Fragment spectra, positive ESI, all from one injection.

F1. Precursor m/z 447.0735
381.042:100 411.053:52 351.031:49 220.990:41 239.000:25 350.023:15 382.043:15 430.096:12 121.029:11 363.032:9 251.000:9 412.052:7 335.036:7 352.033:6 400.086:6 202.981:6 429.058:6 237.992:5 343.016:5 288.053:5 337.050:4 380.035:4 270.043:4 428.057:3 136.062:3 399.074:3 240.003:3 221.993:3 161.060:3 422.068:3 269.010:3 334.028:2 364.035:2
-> No confident match or formula. Eluted at 1.9 min.

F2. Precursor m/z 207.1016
135.044:100[C8H7O2+] 133.065:47[C9H9O+] 161.096:43[C11H13O+] 147.044:35[C9H7O2+] 84.960:30 188.079:24 124.073:19 147.081:18[C10H11O+] 176.071:18 145.065:16[C10H9O+] 171.080:16[C12H11O+] 143.997:15 60.045:15 189.092:15 207.102:13[C12H15O3+ (precursor)] 148.048:11 107.010:11 160.084:10 146.068:10 161.060:10[C10H9O2+] 93.070:10[C7H9+] 136.048:9 148.039:9 143.086:9[C11H11+] 148.075:9 147.117:9 120.081:8 105.070:8[C8H9+] 102.970:8 165.055:8[C9H9O3+] 189.037:8 190.050:7 107.049:6[C7H7O+] 119.086:6[C9H11+] 137.060:6[C8H9O2+] 121.065:6[C8H9O+]
-> Ion formula C12H15O3+; adduct and structure open. Eluted at 1.9 min.

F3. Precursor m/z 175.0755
175.075:100[C11H11O2+ (precursor)] 147.080:39[C10H11O+] 160.052:12[C10H8O2+•] 157.065:7[C11H9O+] 125.003:4 119.086:3[C9H11+] 148.084:3 129.070:3[C10H9+] 83.086:2 86.096:2 91.054:1 147.045:1 131.049:1 121.023:1 130.065:1 111.081:1 106.992:1 103.054:1 158.003:1 87.044:1 133.065:1 105.070:1 135.044:1 56.965:1 161.055:1 107.049:1 128.107:1
-> Ion formula C11H11O2+; adduct and structure open. Eluted at 1.9 min.
Candidates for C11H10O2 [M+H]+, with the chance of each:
Menadiol, Cc1cc(O)c2ccccc2c1O: 15%
other: 85%

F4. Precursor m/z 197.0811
153.091:100[C9H13O2+] 125.023:53[C6H5O3+] 181.086:50 142.050:43 139.039:35[C7H7O3+] 197.081:33[C10H13O4+ (precursor)] 125.060:32[C7H9O2+] 180.102:30 139.075:26[C8H11O2+] 97.028:24[C5H5O2+] 137.060:23[C8H9O2+] 115.039:15[C5H7O3+] 111.080:13[C7H11O+] 156.102:11 95.049:10[C6H7O+] 100.039:10 135.080:9[C9H11O+] 81.070:9[C6H9+] 109.065:9[C7H9O+] 171.102:9 83.013:8[C4H3O2+] 178.086:8 138.091:7 123.044:6[C7H7O2+] 124.039:6 179.070:6[C10H11O3+] 86.096:6 57.070:6[C4H9+] 163.075:5 125.096:5[C8H13O+] 57.034:5[C3H5O+] 127.039:5[C6H7O3+] 133.065:4[C9H9O+] 151.075:4[C9H11O2+] 93.070:4[C7H9+] 143.034:4[C6H7O4+]
-> Ion formula C10H13O4+; adduct and structure open. Eluted at 2.0 min.

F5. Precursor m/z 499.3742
116.107:100[C6H14NO+] 499.374:71[C27H51N2O6+ (precursor)] 184.170:29[C11H22NO+] 399.285:10[C21H39N2O5+] 123.117:8[C9H15+] 202.107:8[C9H16NO4+] 84.081:7[C5H10N+] 302.196:7[C15H28NO5+] 272.081:7 142.123:6[C8H16NO+] 198.185:4[C12H24NO+] 458.150:4 102.091:4 117.110:3 81.070:3 261.073:3 359.254:3 324.218:2 162.076:2 185.173:2
-> C27H51N2O6+; most likely C27H50N2O6 as [M+H]+. No structure assigned. Eluted at 2.0 min.

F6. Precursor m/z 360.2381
116.107:100[C6H14NO+] 360.238:62[C18H34NO6+ (precursor)] 123.117:24[C9H15+] 149.060:17[C9H9O2+] 216.123:14[C10H18NO4+] 76.076:9[C3H10NO+] 81.070:8[C6H9+] 84.081:6[C5H10N+] 145.050:4[C6H9O4+] 135.044:4[C8H7O2+] 142.123:4[C8H16NO+] 271.081:4 73.029:4 117.110:3 95.086:3 205.085:3 159.065:3 187.076:3 176.092:3 57.070:2 254.078:2 199.037:2 211.008:2 203.070:2
-> C18H34NO6+; most likely C18H33NO6 as [M+H]+. No structure assigned. Eluted at 2.0 min.

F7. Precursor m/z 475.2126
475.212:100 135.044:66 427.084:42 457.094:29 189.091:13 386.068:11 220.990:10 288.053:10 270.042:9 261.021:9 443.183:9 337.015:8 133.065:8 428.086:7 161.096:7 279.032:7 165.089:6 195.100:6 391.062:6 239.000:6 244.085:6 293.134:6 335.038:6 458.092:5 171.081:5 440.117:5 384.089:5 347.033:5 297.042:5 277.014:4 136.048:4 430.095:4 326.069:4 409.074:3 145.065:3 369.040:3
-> No confident match or formula. Eluted at 2.1 min.

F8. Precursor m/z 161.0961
161.096:100[C11H13O+ (precursor)] 133.065:24[C9H9O+] 105.070:19[C8H9+] 133.101:5[C10H13+] 146.073:4[C10H10O+•] 119.049:3[C8H7O+] 91.054:3[C7H7+] 107.049:3[C7H7O+] 115.054:2[C9H7+] 134.068:2 79.054:2[C6H7+] 121.065:1[C8H9O+] 84.960:1 120.081:1 137.987:1 106.073:1 55.018:1[C3H3O+] 100.076:1 132.057:1 138.035:1 117.070:1[C9H9+] 143.086:1[C11H11+] 159.081:1 119.086:1 72.081:1 86.096:1 138.986:1 120.044:1 103.054:1 69.070:1 135.044:1 67.054:1 114.091:1
-> Ion formula C11H13O+; adduct and structure open. Eluted at 2.1 min.

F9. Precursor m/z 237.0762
219.065:100[C12H11O4+] 147.044:54[C9H7O2+] 165.055:48[C9H9O3+] 201.055:47[C12H9O3+] 237.075:21[C12H13O5+ (precursor)] 177.055:20[C10H9O3+] 137.060:17[C8H9O2+] 135.044:16[C8H7O2+] 191.070:15[C11H11O3+] 196.097:14 173.060:13[C11H9O2+] 159.044:11[C10H7O2+] 133.065:11[C9H9O+] 145.065:8[C10H9O+] 149.060:8[C9H9O2+] 95.049:7[C6H7O+] 119.049:7[C8H7O+] 220.069:7 161.060:6[C10H9O2+] 218.089:6 121.028:5[C7H5O2+] 134.060:5 197.081:5 149.024:5[C8H5O3+] 147.080:5[C10H11O+] 105.070:4[C8H9+] 218.053:4 152.071:4 91.054:4 202.086:4 178.086:4 179.070:3 107.049:3 139.039:3 131.049:3 81.070:3
-> C12H13O5+; most likely C12H12O5 as [M+H]+. No structure assigned. Eluted at 2.1 min.

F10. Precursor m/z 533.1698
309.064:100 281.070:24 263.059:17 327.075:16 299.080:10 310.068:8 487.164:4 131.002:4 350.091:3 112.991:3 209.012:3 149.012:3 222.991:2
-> Unknown. Eluted at 2.2 min.

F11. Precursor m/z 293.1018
257.081:100[C15H13O4+] 135.044:47[C8H7O2+] 133.065:39[C9H9O+] 275.091:36[C15H15O5+] 252.072:28 229.086:24[C14H13O3+] 261.021:12 258.084:9 279.032:8 201.091:7[C13H13O2+] 239.070:6[C15H11O3+] 161.096:6[C11H13O+] 243.066:5[C14H11O4+] 189.091:5[C12H13O2+] 105.070:5[C8H9+] 231.102:5[C14H15O3+] 146.974:5 213.091:5[C14H13O2+] 211.076:4 136.047:4 197.060:3 253.072:3 251.126:3 134.068:3 198.068:3 276.096:3 177.038:3 247.099:3 69.034:2 171.080:2 275.200:2 187.075:2 145.065:2 203.107:2 230.090:2 215.070:2
-> C15H17O6+; most likely C15H16O6 as [M+H]+. No structure assigned. Eluted at 2.2 min.
Candidates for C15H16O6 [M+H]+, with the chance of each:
Altenuene, COc1cc(O)c2c(c1)C1=CC(O)C(O)CC1(C)OC2=O: 49%
other: 51%

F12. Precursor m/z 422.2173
198.113:100[C10H16NO3+] 135.044:64[C8H7O2+] 207.102:44[C12H15O3+] 133.065:23[C9H9O+] 171.081:15[C12H11O+] 189.091:15[C12H13O2+] 161.096:13[C11H13O+] 203.053:13 145.065:13[C10H9O+] 243.063:12 153.091:10[C9H13O2+] 225.112:8[C12H17O4+] 199.116:7 147.081:5[C10H11O+] 151.074:4 181.086:4 136.048:3 208.106:3 165.088:2
-> Ion formula C22H32NO7+; adduct and structure open. Eluted at 2.2 min.

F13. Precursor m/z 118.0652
91.054:100[C7H7+] 118.065:95[C8H8N+ (precursor)] 95.049:26 72.081:21 53.039:13[C4H5+] 105.045:6 115.054:5 65.039:5[C5H5+] 72.045:3 58.065:2 55.055:2 69.034:2
-> Ion formula C8H8N+; adduct and structure open. Eluted at 2.2 min.

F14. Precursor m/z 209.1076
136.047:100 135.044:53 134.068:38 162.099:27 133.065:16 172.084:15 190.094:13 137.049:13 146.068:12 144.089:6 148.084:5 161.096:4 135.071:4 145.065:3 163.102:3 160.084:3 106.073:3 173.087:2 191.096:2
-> No confident match or formula. Eluted at 2.2 min.

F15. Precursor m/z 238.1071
198.113:100 238.107:44[C12H16NO4+ (precursor)] 147.044:43[C9H7O2+] 165.055:21[C9H9O3+] 202.086:20[C12H12NO2+] 161.060:16[C10H9O2+] 148.039:15[C8H6NO2+] 201.055:14 219.066:11 133.065:9[C9H9O+] 153.091:9[C9H13O2+] 149.023:7[C8H5O3+] 135.044:7[C8H7O2+] 181.086:6[C10H13O3+] 95.049:6[C6H7O+] 196.097:5[C10H14NO3+] 134.060:5[C8H8NO+] 203.070:5[C12H11O3+] 119.049:5[C8H7O+] 220.097:5[C12H14NO3+] 139.039:4[C7H7O3+] 175.075:4[C11H11O2+] 197.081:4[C10H13O4+] 152.071:4[C8H10NO2+] 179.070:4 202.058:4 147.080:4 138.055:4 177.055:4 159.044:4 137.060:4 57.034:4 149.060:4 178.086:3 142.050:3 166.058:3
-> Ion formula probably C12H16NO4+. Eluted at 2.2 min.

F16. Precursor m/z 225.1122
135.044:100[C8H7O2+] 133.065:41[C9H9O+] 161.096:21[C11H13O+] 171.080:19[C12H11O+] 145.065:15[C10H9O+] 207.102:14[C12H15O3+] 189.091:14[C12H13O2+] 147.081:5[C10H11O+] 136.047:4 143.086:4[C11H11+] 159.081:2
-> Ion formula C12H17O4+; adduct and structure open. Eluted at 2.3 min.

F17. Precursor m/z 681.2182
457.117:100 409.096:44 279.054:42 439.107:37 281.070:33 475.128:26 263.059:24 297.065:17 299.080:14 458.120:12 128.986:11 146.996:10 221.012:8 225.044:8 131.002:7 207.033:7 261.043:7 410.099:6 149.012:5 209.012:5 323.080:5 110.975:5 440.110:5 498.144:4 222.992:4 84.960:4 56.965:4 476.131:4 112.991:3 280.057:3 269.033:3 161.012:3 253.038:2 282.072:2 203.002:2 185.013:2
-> Unassigned. Eluted at 2.3 min.

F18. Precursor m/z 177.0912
177.091:100[C11H13O2+ (precursor)] 159.080:50[C11H11O+] 107.049:15[C7H7O+] 131.086:10[C10H11+] 119.049:9[C8H7O+] 133.065:7[C9H9O+] 149.060:6[C9H9O2+] 131.049:5[C9H7O+] 121.065:4[C8H9O+] 58.065:4 160.086:3 159.045:3 149.096:3[C10H13O+] 91.054:3[C7H7+] 144.057:3 103.054:3[C8H7+] 105.070:2[C8H9+] 135.044:2[C8H7O2+] 141.070:2 147.081:2 169.076:2 93.070:1 160.075:1 150.091:1 55.018:1 159.116:1 160.038:1 109.065:1
-> C11H13O2+; most likely C11H12O2 as [M+H]+. No structure assigned. Eluted at 2.3 min.

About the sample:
Organism or sample type: Alternaria
Mass spectrometer: Q Exactive
Preparation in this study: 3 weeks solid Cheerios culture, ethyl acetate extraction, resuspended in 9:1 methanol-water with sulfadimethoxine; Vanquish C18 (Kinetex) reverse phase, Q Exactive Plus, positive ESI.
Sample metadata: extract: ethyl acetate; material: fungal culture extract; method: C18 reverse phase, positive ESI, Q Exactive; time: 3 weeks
Project: Chemical and Genetic Fungal Diversity
Tags: LCMS, ALTERNARIA
Accession: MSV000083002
